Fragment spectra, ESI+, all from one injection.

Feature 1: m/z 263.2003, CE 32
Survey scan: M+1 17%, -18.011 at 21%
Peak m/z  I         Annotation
67.0545   5         C5H7+
79.0543   10        C6H7+
81.0700   12        C6H9+
93.0701   20        C7H9+
95.0857   11        C7H11+
105.0701  6         C8H9+
107.0857  19        C8H11+
109.1013  6         C8H13+
119.0858  7         C9H11+
121.1012  23        C9H13+
133.1012  8         C10H13+
135.1169  39        C10H15+
145.1010  5         C11H13+
147.1168  7         C11H15+
149.1326  10        C11H17+
227.1805  6         C17H23+
245.1915  8
263.2009  100       C17H27O2+ precursor
Annotation: Composition C17H27O2+; not identified further. Eluted at 576 s.

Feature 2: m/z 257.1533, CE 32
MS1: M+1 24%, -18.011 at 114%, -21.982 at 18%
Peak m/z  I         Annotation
117.0702  18        C9H9+
129.0698  17        C10H9+
131.0859  33        C10H11+
143.0856  28        C11H11+
145.1015  34        C11H13+
155.0859  17        C12H11+
157.1012  24        C12H13+
159.0816  22
159.1178  31        C12H15+
169.1015  17        C13H13+
183.1156  19
197.1323  27        C15H17+
199.1480  17        C15H19+
211.1487  16        C16H19+
221.1322  13        C17H17+
239.1425  20        C17H19O+
239.1819  18
257.1532  100       C17H21O2+ precursor
Annotation: Composition C17H21O2+; not identified further. Eluted at 574 s.

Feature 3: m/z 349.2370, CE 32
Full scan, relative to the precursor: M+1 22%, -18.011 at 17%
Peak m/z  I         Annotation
81.0701   18        C6H9+
93.0697   15        C7H9+
95.0859   15        C7H11+
119.0855  15        C9H11+
131.0857  19        C10H11+
145.1017  20        C11H13+
157.1011  14        C12H13+
159.1174  21        C12H15+
171.1158  15
183.1165  14        C14H15+
201.1279  14        C14H17O+
259.1700  19        C17H23O2+
271.2098  24
281.1902  17        C20H25O+
289.2169  24        C19H29O2+
299.2009  100       C20H27O2+
313.1788  13
317.2112  90        C20H29O3+
Annotation: Composition C21H33O4+; not identified further. Eluted at 576 s.

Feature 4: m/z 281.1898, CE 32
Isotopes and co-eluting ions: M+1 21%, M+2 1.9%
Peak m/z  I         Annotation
81.0700   4         C6H9+
95.0858   4         C7H11+
143.0855  3         C11H11+
155.0852  5         C12H11+
169.1013  10        C13H13+
171.1168  4         C13H15+
181.1014  6         C14H13+
183.1170  12        C14H15+
195.1169  5         C15H15+
197.1327  5         C15H17+
199.1122  5         C14H15O+
201.1268  4         C14H17O+
207.1164  5         C16H15+
221.1320  5         C17H17+
223.1483  5         C17H19+
253.1987  5
263.1794  14        C20H23+
281.1901  100       C20H25O+ precursor
Annotation: Composition C20H25O+; not identified further. Eluted at 576 s.

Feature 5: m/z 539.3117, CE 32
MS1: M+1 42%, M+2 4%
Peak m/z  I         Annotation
59.9194   3
130.0652  5         C9H8N+
144.0809  3         C10H10N+
146.0604  11        C9H8NO+
159.0915  2         C10H11N2+
188.0709  8         C11H10NO2+
222.1488  3         C13H20NO2+
234.1499  3         C14H20NO2+
236.1651  2         C14H22NO2+
280.1536  3         C15H22NO4+
334.2374  6         C20H32NO3+
346.2400  3         C24H30N2+•
352.2482  21        C20H34NO4+
392.2424  6         C22H34NO5+
410.2538  21        C22H36NO6+
493.3032  3
521.3016  2         C31H41N2O5+
539.3117  100       C31H43N2O6+ precursor
Annotation: Likely formula C31H42N2O6 ([M+H]+, ion C31H43N2O6+). Eluted at 573 s.

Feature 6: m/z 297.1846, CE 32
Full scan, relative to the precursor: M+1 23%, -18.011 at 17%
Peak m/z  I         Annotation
131.0855  4         C10H11+
145.1018  5         C11H13+
169.1011  5         C13H13+
171.1169  4         C13H15+
181.1011  5         C14H13+
183.1169  5         C14H15+
185.0960  5         C13H13O+
195.1169  6         C15H15+
199.1111  5         C14H15O+
201.1277  4         C14H17O+
213.1275  9         C15H17O+
225.1650  4
237.1702  5
251.1844  4
253.1571  5
261.1641  5         C20H21+
279.1744  21        C20H23O+
297.1848  100       C20H25O2+ precursor
Annotation: Composition C20H25O2+; not identified further. Eluted at 572 s.

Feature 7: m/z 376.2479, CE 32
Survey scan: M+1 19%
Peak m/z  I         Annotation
81.0699   2         C6H9+
94.0544   1
99.0803   1         C6H11O+
138.0911  1         C8H12NO+
139.0992  1
152.1068  2         C9H14NO+
164.1067  1         C10H14NO+
176.1068  1         C11H14NO+
178.1225  2         C11H16NO+
179.1314  1
221.1777  1
249.1730  3         C15H23NO2+•
264.1584  1
278.1753  2         C16H24NO3+
334.2020  9         C19H28NO4+
358.2336  3
359.1604  1
376.2487  100       C22H34NO4+ precursor
Annotation: Likely formula C22H33NO4 ([M+H]+, ion C22H34NO4+). Class: Stemona alkaloids. Eluted at 573 s.
Structure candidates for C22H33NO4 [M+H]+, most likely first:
- Neotuberostemonine, CCC1C2CCCCN3C(C4CC(C)C(=O)O4)CC(C4C(C)C(=O)OC14)C23 48%
- CNc1c(C)c2c(c(CCC3CC(O)CC(=O)O3)c1C(C)C)OC(C)(C)C2 7%
- CNc1c(C)c2c(c(C(C)C3CC(O)CC(=O)O3)c1C(C)C)OC(C)(C)C2 7%
- not listed 38%

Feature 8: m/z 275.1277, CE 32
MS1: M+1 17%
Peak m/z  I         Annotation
84.9599   6
105.0701  9         C8H9+
133.0650  29        C9H9O+
151.0761  7         C9H11O2+
159.1182  6
161.0608  12        C10H9O2+
179.0740  6
183.1163  11        C14H15+
193.1009  18        C15H13+
211.1114  31        C15H15O+
221.0977  13
229.0757  10
229.1218  80        C15H17O2+
239.1066  18        C16H15O2+
257.1154  66
260.8996  6
261.0417  8
275.1284  100       C16H19O4+ precursor
Annotation: Composition C16H19O4+; not identified further. Eluted at 581 s.

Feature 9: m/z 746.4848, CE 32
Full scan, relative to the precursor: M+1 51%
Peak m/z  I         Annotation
67.0544   5         C5H7+
69.0698   4
80.9352   3
81.0701   11        C6H9+
82.9364   3
85.0650   4         C5H9O+
86.0965   4
93.0702   3
95.0856   5         C7H11+
105.0695  4
138.0549  6         C7H8NO2+
143.0859  3
378.2674  5
396.2730  4
692.4493  6
710.4648  32        C42H64NO8+
728.4744  100       C42H66NO9+
746.4842  97        C42H68NO10+ precursor
Annotation: Composition C42H68NO10+; not identified further. Eluted at 578 s.

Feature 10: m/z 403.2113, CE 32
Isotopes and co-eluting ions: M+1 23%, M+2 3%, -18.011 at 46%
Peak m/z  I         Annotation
81.0699   24        C6H9+
93.0700   22        C7H9+
95.0857   23        C7H11+
185.0963  17        C13H13O+
199.1115  18        C14H15O+
261.1676  16
279.1763  24
297.1844  43        C20H25O2+
301.1447  16        C18H21O4+
315.1946  26        C20H27O3+
321.1860  27        C22H25O2+
339.1952  40        C22H27O3+
349.1789  27        C23H25O3+
357.2074  22        C22H29O4+
367.1901  57        C23H27O4+
371.1608  30
385.2022  88        C23H29O5+
403.2099  100       C23H31O6+ precursor
Annotation: Composition C23H31O6+; not identified further. Eluted at 582 s.

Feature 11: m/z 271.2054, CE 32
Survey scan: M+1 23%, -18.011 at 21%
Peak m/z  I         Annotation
81.0701   5         C6H9+
95.0857   4         C7H11+
105.0699  4         C8H9+
117.0699  5         C9H9+
131.0858  10        C10H11+
143.0856  4         C11H11+
145.1013  11        C11H13+
157.1011  6         C12H13+
159.1167  14        C12H15+
171.1166  9         C13H15+
173.1334  8         C13H17+
183.1172  6         C14H15+
185.1327  5         C14H17+
197.1321  6         C15H17+
201.1274  7         C14H17O+
213.1641  10        C16H21+
253.1974  12
271.2072  100       C19H27O+ precursor
Annotation: Composition C19H27O+; not identified further. Class: Steroids and steroid derivatives. Eluted at 576 s.

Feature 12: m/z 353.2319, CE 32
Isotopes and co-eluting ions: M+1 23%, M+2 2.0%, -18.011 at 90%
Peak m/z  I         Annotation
79.0543   19        C6H7+
81.0702   32        C6H9+
93.0701   30        C7H9+
95.0856   35        C7H11+
107.0854  22        C8H11+
121.1015  30        C9H13+
131.0860  27        C10H11+
133.1014  21        C10H13+
135.1174  19        C10H15+
143.0852  23        C11H11+
145.1019  30        C11H13+
159.1168  22        C12H15+
171.1167  19        C13H15+
201.1288  20
273.1843  46        C18H25O2+
299.2008  100       C20H27O2+
317.2114  83        C20H29O3+
335.2200  26
Annotation: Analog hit: 16,16-dimethyl Prostaglandin E1 | CCCCC(C)(C)C(O)C=CC1C(O)CC(=O)C1CCCCCCC(=O)O | [M+H]+ | delta -30.0470 | -C2H6. Ion C20H33O5+, neutral C20H32O5. The link is tentative. Eluted at 576 s.

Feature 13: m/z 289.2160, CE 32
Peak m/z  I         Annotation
81.0699   8         C6H9+
93.0700   5         C7H9+
95.0856   7         C7H11+
105.0700  7         C8H9+
107.0856  5         C8H11+
119.0856  8         C9H11+
131.0858  6         C10H11+
133.1013  9         C10H13+
135.1167  4         C10H15+
145.1014  6         C11H13+
147.1169  7         C11H15+
159.1166  9         C12H15+
161.0967  4         C11H13O+
161.1327  5         C12H17+
173.1331  6         C13H17+
175.1124  4         C12H15O+
271.2126  7
289.2169  100       C19H29O2+ precursor
Annotation: Composition C19H29O2+; not identified further. Eluted at 575 s.

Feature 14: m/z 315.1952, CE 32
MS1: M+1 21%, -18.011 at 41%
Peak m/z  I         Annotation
81.0702   7         C6H9+
93.0698   8         C7H9+
95.0858   7         C7H11+
131.0850  8         C10H11+
143.0862  7         C11H11+
145.1015  9         C11H13+
157.1012  7         C12H13+
171.1166  7         C13H15+
173.0961  8         C12H13O+
185.0957  8         C13H13O+
195.1166  7         C15H15+
201.1285  8         C14H17O+
213.1265  10
231.1386  8         C15H19O2+
261.1640  6         C20H21+
279.1749  18        C20H23O+
297.1848  47        C20H25O2+
315.1956  100       C20H27O3+ precursor
Annotation: Composition C20H27O3+; not identified further. Eluted at 573 s.

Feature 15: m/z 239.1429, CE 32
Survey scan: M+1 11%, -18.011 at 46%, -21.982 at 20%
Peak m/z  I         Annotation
131.0853  3         C10H11+
141.0701  3         C11H9+
143.0855  4         C11H11+
155.0859  10        C12H11+
157.1014  4         C12H13+
169.1010  5         C13H13+
171.0805  3         C12H11O+
179.0851  3         C14H11+
183.1170  5         C14H15+
193.0998  4
195.1170  9         C15H15+
197.0959  4         C14H13O+
197.1333  6         C15H17+
211.1106  3
211.1490  6         C16H19+
221.1327  17        C17H17+
225.0422  5
239.1440  100       C17H19O+ precursor
Annotation: Composition C17H19O+; not identified further. Eluted at 573 s.

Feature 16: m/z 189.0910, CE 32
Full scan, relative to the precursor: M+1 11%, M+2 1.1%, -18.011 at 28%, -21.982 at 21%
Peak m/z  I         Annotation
67.0544   9         C5H7+
91.0545   9         C7H7+
95.0492   15        C6H7O+
105.0698  11        C8H9+
107.0493  30        C7H7O+
117.0700  8         C9H9+
119.0857  12        C9H11+
128.0621  7         C10H8+•
129.0700  10        C10H9+
131.0853  9         C10H11+
133.0651  7         C9H9O+
133.1012  8         C10H13+
143.0856  22        C11H11+
145.0650  13        C10H9O+
147.0805  17        C10H11O+
161.0963  33        C11H13O+
171.0809  28        C12H11O+
189.0914  100       C12H13O2+ precursor
Annotation: Composition C12H13O2+; not identified further. Eluted at 572 s.

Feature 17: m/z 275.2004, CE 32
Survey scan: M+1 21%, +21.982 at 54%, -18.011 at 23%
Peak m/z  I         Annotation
67.0543   5         C5H7+
81.0700   10        C6H9+
83.0856   6         C6H11+
91.0543   11        C7H7+
93.0701   7         C7H9+
95.0855   9         C7H11+
105.0700  22        C8H9+
119.0856  19        C9H11+
131.0857  9         C10H11+
133.1013  20        C10H13+
145.1016  12        C11H13+
147.1170  22        C11H15+
157.1015  5         C12H13+
159.1167  20        C12H15+
161.1329  8         C12H17+
173.1322  6         C13H17+
257.1991  8
275.2020  100       C18H27O2+ precursor
Annotation: Composition C18H27O2+; not identified further. Class: Fatty Acyls. Eluted at 576 s.

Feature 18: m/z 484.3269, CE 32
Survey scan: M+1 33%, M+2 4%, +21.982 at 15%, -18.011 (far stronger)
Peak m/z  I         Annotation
81.0701   7         C6H9+
93.0701   5         C7H9+
95.0860   6         C7H11+
119.0864  5         C9H11+
121.1019  7         C9H13+
135.1177  9         C10H15+
138.0913  10        C8H12NO+
147.1167  5         C11H15+
158.1185  6         C8H16NO2+
184.0961  23        C9H14NO3+
187.1488  5         C14H19+
245.1904  5         C17H25O+
263.1988  9
402.2976  8
420.3182  9
448.3042  14
466.1879  8
466.3171  100       C26H44NO6+
Annotation: Likely formula C26H45NO7 ([M+H]+, ion C26H46NO7+). Eluted at 582 s.

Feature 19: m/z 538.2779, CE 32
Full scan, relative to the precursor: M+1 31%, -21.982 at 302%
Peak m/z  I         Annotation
54.9179   1
84.0806   1
110.0708  1
127.0327  1
165.0876  1
352.1783  2
356.2202  1
359.2189  6         C20H32NaO4+
364.1860  4         C18H29NaO6+•
374.2270  1
410.2540  1         C22H36NO6+
418.2340  1
458.2641  1
476.1214  1
476.2766  17        C28H39NNaO4+
494.2872  22        C28H41NNaO5+
520.2928  1
538.2775  100       C29H41NNaO7+ precursor
Annotation: Composition C29H41NNaO7+; not identified further. This ion alone may not settle the call. Eluted at 575 s.

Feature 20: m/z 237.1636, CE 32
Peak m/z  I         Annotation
131.0859  3         C10H11+
141.0699  3         C11H9+
143.0856  3         C11H11+
155.0856  6         C12H11+
157.1016  2         C12H13+
167.0851  7         C13H11+
169.1009  5         C13H13+
173.0976  2
181.1013  27        C14H13+
193.1015  3         C15H13+
195.1170  26        C15H15+
207.0696  3
208.1243  3         C16H16+•
209.1331  11        C16H17+
219.1149  7
222.1432  3
223.0637  5
237.1646  100       C18H21+ precursor
Annotation: Composition C18H21+; not identified further. Eluted at 572 s.

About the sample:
Organism or sample type: Homo sapiens
MS platform: Thermo Q Exactive HF-X Orbitrap
Clinical group: low semen quality
Material: seminal plasma
Birth outcome: Not-live birth
This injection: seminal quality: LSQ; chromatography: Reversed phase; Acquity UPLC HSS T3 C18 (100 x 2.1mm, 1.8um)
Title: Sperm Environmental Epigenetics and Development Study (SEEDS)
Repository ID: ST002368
